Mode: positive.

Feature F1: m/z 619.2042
Major, 20-100% at m/z 251.1054 [C17H15O2+]	281.0813 [C17H13O4+]	281.1186 [C18H17O3+]	282.0843	309.1107 [C19H17O4+]	351.1230 [C21H19O5+].
Moderate, 5-20% at m/z 83.0515	121.0650 [C8H9O+]	125.0210	135.0443 [C8H7O2+]	141.0518	143.0376	145.0603	149.0204	156.0571	165.0725	198.0948	202.0930	208.0875	219.0752	221.0872	223.1139 [C16H15O+]	249.0892 [C17H13O2+]	252.0748	254.0589	260.0796	265.9463	268.0642	269.0829 [C16H13O4+]	282.1190	295.0883	310.1145	350.0578	359.1116 [C19H19O7+]	377.0998 [C22H17O6+]	394.1889.
Annotation: Composition C30H35O14+; not identified further. Likely class: 2-arylbenzofuran flavonoids. Confidence 0.92. Observed at 158 s.
Ranked candidates for C30H36O15 [M+H-H2O]+: COc1cc(C(O)CCOC2OC(COC3OCC(O)C(O)C3O)C(O)C(O)C2O)cc2cc(-c3ccc4c(c3)OCO4)oc12 (15%); something else (85%)

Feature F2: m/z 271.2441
Major, 20-100% at m/z 93.0705 [C7H9+ (C13H22 lost)]	105.0710 [C8H9+ (C12H22 lost)]	107.0852 [C8H11+ (C12H20 lost)]	117.0721	119.0858 [C9H11+ (C11H20 lost)]	121.0997 [C9H13+ (C11H18 lost)]	133.1028 [C10H13+ (C10H18 lost)]	271.2423 [C20H31+ (precursor)].
Moderate, 5-20% at m/z 77.0363	81.0696 [C6H9+ (C14H22 lost)]	83.0896	91.0512	95.0499	95.0835	109.1027 [C8H13+ (C12H18 lost)]	110.1044	123.1181 [C9H15+ (C11H16 lost)]	131.0192	134.1044	135.1027	135.1208	145.0998 [C11H13+ (C9H18 lost)]	146.1098	147.1220	159.1179 [C12H15+ (C8H16 lost)]	160.1261	163.1418	172.0752	175.1520	187.1476 [C14H19+ (C6H12 lost)]	188.1534	189.1370	190.1733	201.1626 [C15H21+ (C5H10 lost)]	215.1691	216.1869.
Annotation: Composition C20H31+; not identified further. Confidence 1.00. Observed at 176 s.

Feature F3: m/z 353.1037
Major, 20-100% at m/z 135.0452 [C8H7O2+]	149.0222 [C8H5O3+].
Moderate, 5-20% at m/z 121.0327	123.1191	203.0731	323.0918 [C19H15O5+ (CH2O lost)]	353.1014 [C20H17O6+ (precursor)].
Minor, 0-5% at m/z 115.0546	117.0703	134.9525	137.0523	148.0479	150.0266	152.0007	173.0646	181.0869	195.0497	202.1634	294.1754.
Annotation: Composition C20H17O6+; not identified further. Confidence 0.99. Observed at 191 s.
Ranked candidates for C20H18O7 [M+H-H2O]+: Sesaminone, O=C(c1ccc2c(c1)OCO2)C1COC(c2ccc3c(c2)OCO3)C1CO (13%); paulownin, OC12COC(c3ccc4c(c3)OCO4)C1COC2c1ccc2c(c1)OCO2 (9%); 4-Hydroxysesamin, OC1OC(c2ccc3c(c2)OCO3)C2COC(c3ccc4c(c3)OCO4)C12 (8%); OC1(c2ccc3c(c2)OCO3)OCC2C(c3ccc4c(c3)OCO4)OCC21 (in silico) (4%); something else (66%)

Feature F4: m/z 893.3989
Major, 20-100% at m/z 181.0876 [C10H13O3+]	188.0838	204.0803	219.1032 [C13H15O3+]	231.1027 [C14H15O3+]	249.1125 [C14H17O4+]	279.1246 [C15H19O5+]	343.1203	358.1430	411.1812 [C24H27O6+]	429.1953.
Moderate, 5-20% at m/z 166.0650	169.0882	182.0908	189.0570	189.0879	202.1020	205.0890	207.1013 [C12H15O3+]	218.0944	220.1050	233.1199 [C14H17O3+]	261.1132 [C15H17O4+]	315.1230 [C18H19O5+]	344.1293	353.1413	359.1480	368.1608	371.1583 [C14H27O11+]	380.1631	430.2010	447.2056.
Minor, 0-5% at m/z 81.0366	369.1306	381.1394 [C15H25O11+]	381.1665.
Annotation: Composition C48H61O16+; not identified further. Likely class: Organooxygen compounds. Confidence 0.98. Observed at 195 s.

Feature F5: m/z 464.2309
Major, 20-100% at m/z 181.0875 [C10H13O3+]	204.0806 [C15H10N+]	219.1031 [C13H15O3+]	231.1033 [C14H15O3+].
Moderate, 5-20% at m/z 138.0721	148.0534	159.0810 [C11H11O+]	166.0638 [C12H8N+]	175.0806	187.0770 [C12H11O2+]	188.0834	189.0568	189.0925 [C12H13O2+]	201.0579	202.1004	203.0765	205.0855	207.1033 [C12H15O3+]	220.1045	233.1184 [C14H17O3+]	249.1150	261.1125 [C15H17O4+]	279.1248 [C15H19O5+ (C9H15NO3 lost)]	358.1394	359.1425	365.1437	371.1550	380.1636	399.1830 [C23H27O6+ (CH7NO2 lost)]	411.1827 [C24H27O6+ (2 H2O + NH3 lost)]	429.1953 [C24H29O7+ (H2O + NH3 lost)]	430.1954.
Minor, 0-5% at m/z 145.0641 [C10H9O+]	169.0883	176.0814	368.1629.
Annotation: Composition C24H34NO8+; not identified further. Likely class: Furanoid lignans. Confidence 1.00. Observed at 198 s.

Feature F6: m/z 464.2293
Major, 20-100% at m/z 181.0890	188.0870	204.0815 [C15H10N+]	219.1035 [C13H15O3+]	231.1077.
Moderate, 5-20% at m/z 110.0668	119.0534	121.0678	133.0668	134.1052	135.1169 [C10H15+]	148.0524	158.0827 [C7H12NO3+]	162.0716	166.0649 [C12H8N+]	171.0766	175.0808	176.0820	180.0828 [C13H10N+]	183.1412	202.1025	205.0767	207.0858 [C8H15O6+]	207.1050	216.0580	218.0892	233.1248	249.1120 [C14H17O4+]	261.1172	278.1013 [C14H16NO5+ (C10H18O3 lost)]	279.1361	328.0902	328.1308	343.1162	349.1815 [C23H25O3+ (CH9NO5 lost)]	358.1458 [C16H24NO8+ (C8H10 lost)].
Annotation: Composition C24H34NO8+; not identified further. Likely class: Furanoid lignans. Confidence 1.00. Observed at 200 s.

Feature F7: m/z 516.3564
Major, 20-100% at m/z 103.0396 [C4H7O3+]	121.0685	135.0823 [C9H11O+]	165.0897 [C10H13O2+]	241.1425 [C13H21O4+]	247.2083 [C17H27O+]	291.2333 [C19H31O2+]	373.1852 [C18H29O8+ (C9H21N lost)]	516.3524 [C27H50NO8+ (precursor)].
Moderate, 5-20% at m/z 87.0417	89.0619	105.0693 [C8H9+]	119.0829	131.0695 [C6H11O3+]	133.0862	134.0928	136.0850	145.1024 [C11H13+]	146.1061	147.0626	147.0791 [C10H11O+]	159.1175 [C12H15+]	160.1238	177.1179	179.1083 [C11H15O2+]	221.1092	235.1174 [C10H19O6+]	271.1526 [C14H23O5+]	273.2268	309.1728	315.1787 [C16H27O6+]	327.1808 [C17H27O6+ (C10H23NO2 lost)]	335.2548 [C21H35O3+ (C6H15NO5 lost)]	499.3315 [C27H47O8+ (NH3 lost)]	500.3383.
Minor, 0-5% at m/z 207.1441.
Annotation: Ion C27H50NO8+, likely [M+NH4]+ of C27H46O8; structure open. Confidence 0.93. Observed at 247 s.
Ranked candidates for C27H46O8 [M+NH4]+: CCCCCCCCCc1ccc(OCCOCCOCCOCCOCCOCC(=O)O)cc1 (40%); CCCCCCC(C)(C)c1ccc(OCCOCCOCCOCCOCCOCC(=O)O)cc1 (in silico) (6%); CCC(C)CCC(CC)c1ccc(OCCOCCOCCOCCOCCOCC(=O)O)cc1 (3%); something else (51%)

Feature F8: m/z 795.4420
Major, 20-100% at m/z 129.0923 [C7H13O2+]	157.0877 [C8H13O3+]	173.1558	229.1422 [C12H21O4+]	271.1578.
Moderate, 5-20% at m/z 87.0836	111.0477	129.0538 [C6H9O3+]	130.0909	158.0895	189.0773 [C8H13O5+]	194.1240	273.1671	343.2068 [C25H27O+]	357.1931 [C18H29O7+]	385.2321	759.4054.
Minor, 0-5% at m/z 71.0512	147.0661 [C6H11O4+]	174.1556	184.1413	219.1603 [C11H23O4+]	267.0258	272.1575	309.0179	344.2154	417.2063 [C27H29O4+]	469.3162	573.3619 [C30H53O10+]	619.1510	759.3089	760.4304.
Annotation: [M+H]+ of C38H66O17: CCC(C)C(OC(C)=O)C(=O)OC(C(=O)OC(C(=O)OC(C(=O)OC(C(=O)OC(CO)C(O)C(O)C(O)CO)C(C)CC)C(C)CC)C(C)CC)C(C)CC, or an isomer much like it. Confidence 0.90. Observed at 255 s.
Ranked candidates for C38H66O17 [M+H]+: CCC(C)C(OC(C)=O)C(=O)OC(C(=O)OC(C(=O)OC(C(=O)OC(C(=O)OC(CO)C(O)C(O)C(O)CO)C(C)CC)C(C)CC)C(C)CC)C(C)CC (27%); CCC(C)C(OC(C)=O)C(=O)OC(C(=O)OC(C(=O)OC(C(=O)OC(C(=O)OCC(O)C(O)C(O)C(O)CO)C(C)CC)C(C)CC)C(C)CC)C(C)CC (12%); CCC(C)C(OC(C)=O)C(=O)OC(C(=O)OC(C(=O)OC(C(=O)OC(C(=O)OC(C(O)CO)C(O)C(O)CO)C(C)CC)C(C)CC)C(C)CC)C(C)CC (in silico) (10%); something else (51%)

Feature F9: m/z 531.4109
Major, 20-100% at m/z 73.0298 [C3H5O2+]	105.0016 [C3H5O2S+]	345.2144	531.4083 [C30H59O5S+ (precursor)].
Moderate, 5-20% at m/z 77.0056 [C2H5OS+]	85.1055	97.1046	109.0999 [C8H13+]	123.0107 [C3H7O3S+]	123.1225	177.0197	184.0117	273.1897 [C15H29O2S+]	283.2616 [C18H35O2+]	291.1998 [C15H31O3S+]	363.2239 [C18H35O5S+ (C12H24 lost)]	508.3328.
Minor, 0-5% at m/z 270.8890	345.1475	346.1811	453.3204.
Annotation: Ion C30H59O5S+, likely [M+H]+ of C30H58O5S; structure open. Likely class: Carboxylic acids and derivatives. Confidence 0.95. Observed at 348 s.
Ranked candidates for C30H58O5S [M+H]+: Didodecyl 3,3'-sulphinylbispropionate, CCCCCCCCCCCCOC(=O)CC[S+]([O-])CCC(=O)OCCCCCCCCCCCC (44%); CCCCCCCCCCCCOC(=O)CCSCCC(=O)OCCCCCCC(O)CCCCC (4%); CCCCCCCCCCCCOC(=O)CCSCC(O)C(=O)OCCCCCCCCCCCC (3%); CCCCCCCCCCCCOC(=O)CCSCCC(=O)OCCCCCCCCCCCCO (in silico) (3%); something else (46%)

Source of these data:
MS platform: Maxis II HD Bruker q-TOF
Preparation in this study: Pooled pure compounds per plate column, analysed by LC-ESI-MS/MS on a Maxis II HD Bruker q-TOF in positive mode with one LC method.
Material: 4,5-dimethylbenzene-1,3-diol
Run type: standard
Dataset: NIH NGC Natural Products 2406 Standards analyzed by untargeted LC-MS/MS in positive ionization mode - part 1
